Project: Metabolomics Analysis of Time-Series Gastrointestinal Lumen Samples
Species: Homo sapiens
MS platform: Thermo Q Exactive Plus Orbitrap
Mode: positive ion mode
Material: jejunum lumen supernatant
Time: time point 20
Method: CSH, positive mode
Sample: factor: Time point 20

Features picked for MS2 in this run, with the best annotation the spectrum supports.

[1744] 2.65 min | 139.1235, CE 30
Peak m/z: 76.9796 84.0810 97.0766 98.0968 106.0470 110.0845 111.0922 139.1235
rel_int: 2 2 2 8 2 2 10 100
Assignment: Fragment formulas: 111.0922 C6H11N2+, 98.0968 C6H12N+, 97.0766 C5H9N2+, 84.0810 C5H10N+. The ion is C8H15N2+. Confidence 1.00.

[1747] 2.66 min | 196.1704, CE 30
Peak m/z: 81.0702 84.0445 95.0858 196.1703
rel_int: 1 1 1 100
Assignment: The ion is C12H22NO+. Confidence 1.00.

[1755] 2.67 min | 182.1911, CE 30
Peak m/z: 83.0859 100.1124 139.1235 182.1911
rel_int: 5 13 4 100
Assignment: The ion is C12H24N+. Confidence 1.00.

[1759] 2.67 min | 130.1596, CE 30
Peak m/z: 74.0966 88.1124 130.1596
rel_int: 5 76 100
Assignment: Fragments: 88.1124 C5H14N+, 74.0966 C4H12N+. The ion is C8H20N+. Class: Organonitrogen compounds. Confidence 1.00.

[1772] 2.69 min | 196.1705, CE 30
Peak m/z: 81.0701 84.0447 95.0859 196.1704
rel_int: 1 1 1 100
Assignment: Peaks explained: 95.0859 C7H11+, 84.0447 C4H6NO+, 81.0701 C6H9+. The ion is C12H22NO+. Confidence 1.00.

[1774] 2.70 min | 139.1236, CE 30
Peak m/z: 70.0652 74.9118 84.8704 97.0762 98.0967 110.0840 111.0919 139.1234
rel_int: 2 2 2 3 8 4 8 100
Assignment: Main product ions: 111.0919 C6H11N2+, 98.0967 C6H12N+, 97.0762 C5H9N2+, 70.0652 C4H8N+. The ion is C8H15N2+. Confidence 1.00.

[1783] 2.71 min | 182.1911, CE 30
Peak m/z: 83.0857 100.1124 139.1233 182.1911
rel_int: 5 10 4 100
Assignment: The ion is C12H24N+. Confidence 1.00.

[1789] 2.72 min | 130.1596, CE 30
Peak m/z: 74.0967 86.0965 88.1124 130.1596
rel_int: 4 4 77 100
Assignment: The ion is C8H20N+. Class: Organonitrogen compounds. Confidence 1.00.

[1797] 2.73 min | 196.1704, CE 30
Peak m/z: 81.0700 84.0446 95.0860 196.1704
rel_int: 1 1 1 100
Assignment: Peaks explained: 95.0860 C7H11+, 84.0446 C4H6NO+, 81.0700 C6H9+. The ion is C12H22NO+. Confidence 1.00.

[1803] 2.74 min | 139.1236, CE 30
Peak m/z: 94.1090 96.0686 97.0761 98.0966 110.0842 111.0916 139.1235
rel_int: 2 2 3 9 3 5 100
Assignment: The ion is C8H15N2+. Confidence 1.00.

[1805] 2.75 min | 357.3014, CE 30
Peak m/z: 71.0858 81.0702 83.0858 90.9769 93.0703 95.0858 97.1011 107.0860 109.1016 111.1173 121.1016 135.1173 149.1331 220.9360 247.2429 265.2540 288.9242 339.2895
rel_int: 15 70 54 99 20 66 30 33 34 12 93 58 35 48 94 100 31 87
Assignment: Ion C21H41O4+, likely [M+H]+ of C21H40O4; structure open. Confidence 0.98.

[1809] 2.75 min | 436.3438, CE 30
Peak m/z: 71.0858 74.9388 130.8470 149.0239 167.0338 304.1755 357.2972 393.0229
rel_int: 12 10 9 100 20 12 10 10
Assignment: Ion C26H46NO4+, likely [M+NH4]+ of C26H42O4; structure open. Class: Benzene and substituted derivatives. Confidence 0.90.
Ranked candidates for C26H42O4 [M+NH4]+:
Dinonyl phthalate, CCCCCCCCCOC(=O)c1ccccc1C(=O)OCCCCCCCCC (0.11)
Octyl decyl phthalate, CCCCCCCCCCOC(=O)c1ccccc1C(=O)OCCCCCCCC (0.05)
1-O-heptyl 2-O-undecyl benzene-1,2-dicarboxylate, CCCCCCCCCCCOC(=O)c1ccccc1C(=O)OCCCCCCC (0.04)
bis(2-ethylheptyl) benzene-1,2-dicarboxylate, CCCCCC(CC)COC(=O)c1ccccc1C(=O)OCC(CC)CCCCC (0.03)
none of these (0.77)

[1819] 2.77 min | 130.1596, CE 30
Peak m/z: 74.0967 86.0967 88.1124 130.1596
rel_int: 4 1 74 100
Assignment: The ion is C8H20N+. Class: Organonitrogen compounds. Confidence 1.00.

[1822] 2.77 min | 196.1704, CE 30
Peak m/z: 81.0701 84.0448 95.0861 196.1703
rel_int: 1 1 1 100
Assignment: The ion is C12H22NO+. Confidence 1.00.

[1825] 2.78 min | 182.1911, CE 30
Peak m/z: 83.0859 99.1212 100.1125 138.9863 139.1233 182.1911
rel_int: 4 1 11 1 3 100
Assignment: The ion is C12H24N+. Confidence 1.00.

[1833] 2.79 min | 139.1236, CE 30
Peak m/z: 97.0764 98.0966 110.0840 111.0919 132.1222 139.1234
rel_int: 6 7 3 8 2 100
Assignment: Fragment formulas: 111.0919 C6H11N2+, 98.0966 C6H12N+, 97.0764 C5H9N2+. The ion is C8H15N2+. Confidence 1.00.

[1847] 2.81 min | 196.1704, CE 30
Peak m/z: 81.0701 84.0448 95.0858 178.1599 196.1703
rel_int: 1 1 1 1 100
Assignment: The ion is C12H22NO+. Confidence 0.99.

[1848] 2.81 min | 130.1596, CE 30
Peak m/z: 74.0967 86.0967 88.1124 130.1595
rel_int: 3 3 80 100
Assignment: Fragment formulas: 88.1124 C5H14N+, 74.0967 C4H12N+. The ion is C8H20N+. Class: Organonitrogen compounds. Confidence 1.00.

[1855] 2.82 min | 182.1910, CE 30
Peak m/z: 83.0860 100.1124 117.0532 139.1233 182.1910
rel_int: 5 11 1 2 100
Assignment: The ion is C12H24N+. Confidence 1.00.

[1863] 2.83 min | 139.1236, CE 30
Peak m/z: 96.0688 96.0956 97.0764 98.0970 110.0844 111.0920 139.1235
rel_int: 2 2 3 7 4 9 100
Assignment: The ion is C8H15N2+. Confidence 1.00.

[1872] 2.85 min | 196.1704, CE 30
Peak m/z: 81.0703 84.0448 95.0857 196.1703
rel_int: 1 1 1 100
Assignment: The ion is C12H22NO+. Confidence 1.00.

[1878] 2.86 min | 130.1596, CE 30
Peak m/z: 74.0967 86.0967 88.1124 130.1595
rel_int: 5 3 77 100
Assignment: Assigned ions: 88.1124 C5H14N+, 74.0967 C4H12N+. The ion is C8H20N+. Class: Organonitrogen compounds. Confidence 1.00.

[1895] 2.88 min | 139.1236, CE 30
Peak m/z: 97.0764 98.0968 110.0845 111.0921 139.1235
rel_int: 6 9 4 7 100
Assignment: Peaks explained: 111.0921 C6H11N2+, 98.0968 C6H12N+, 97.0764 C5H9N2+. The ion is C8H15N2+. Confidence 1.00.

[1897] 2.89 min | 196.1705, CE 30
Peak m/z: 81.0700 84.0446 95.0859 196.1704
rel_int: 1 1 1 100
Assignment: Main product ions: 95.0859 C7H11+, 84.0446 C4H6NO+, 81.0700 C6H9+. The ion is C12H22NO+. Confidence 1.00.

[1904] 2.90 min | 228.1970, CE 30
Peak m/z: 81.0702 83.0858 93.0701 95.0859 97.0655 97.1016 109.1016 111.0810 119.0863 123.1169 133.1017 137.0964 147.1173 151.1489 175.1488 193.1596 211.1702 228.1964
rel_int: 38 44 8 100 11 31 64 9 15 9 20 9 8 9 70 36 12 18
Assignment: The ion is C13H26NO2+. Class: Fatty Acyls. Confidence 1.00.

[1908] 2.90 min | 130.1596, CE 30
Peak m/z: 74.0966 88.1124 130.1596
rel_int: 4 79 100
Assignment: Main product ions: 88.1124 C5H14N+, 74.0966 C4H12N+. The ion is C8H20N+. Class: Organonitrogen compounds. Confidence 1.00.

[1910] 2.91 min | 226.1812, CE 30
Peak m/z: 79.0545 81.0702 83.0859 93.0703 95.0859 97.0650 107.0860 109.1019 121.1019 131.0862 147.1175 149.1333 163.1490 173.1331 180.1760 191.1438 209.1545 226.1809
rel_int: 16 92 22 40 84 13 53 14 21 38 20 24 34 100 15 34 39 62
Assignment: Assigned ions: 173.1331 C13H17+, 107.0860 C8H11+, 95.0859 C7H11+, 81.0702 C6H9+. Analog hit: Brassylic acid | O=C(O)CCCCCCCCCCCC(=O)O | [M+H-H2O]+ | delta -0.9840 | +HN -O. 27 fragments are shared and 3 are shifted. Ion formula C13H24NO2+. Suggests O replaced by NH (such as acid to amide). The scaffold is a hypothesis.

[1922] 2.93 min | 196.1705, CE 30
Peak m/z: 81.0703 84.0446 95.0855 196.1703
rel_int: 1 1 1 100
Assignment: Fragment formulas: 95.0855 C7H11+, 84.0446 C4H6NO+, 81.0703 C6H9+. The ion is C12H22NO+. Confidence 1.00.

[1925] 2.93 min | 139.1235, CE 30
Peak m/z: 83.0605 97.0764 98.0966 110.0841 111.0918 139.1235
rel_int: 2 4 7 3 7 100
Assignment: Main product ions: 111.0918 C6H11N2+, 98.0966 C6H12N+, 97.0764 C5H9N2+. The ion is C8H15N2+. Confidence 1.00.
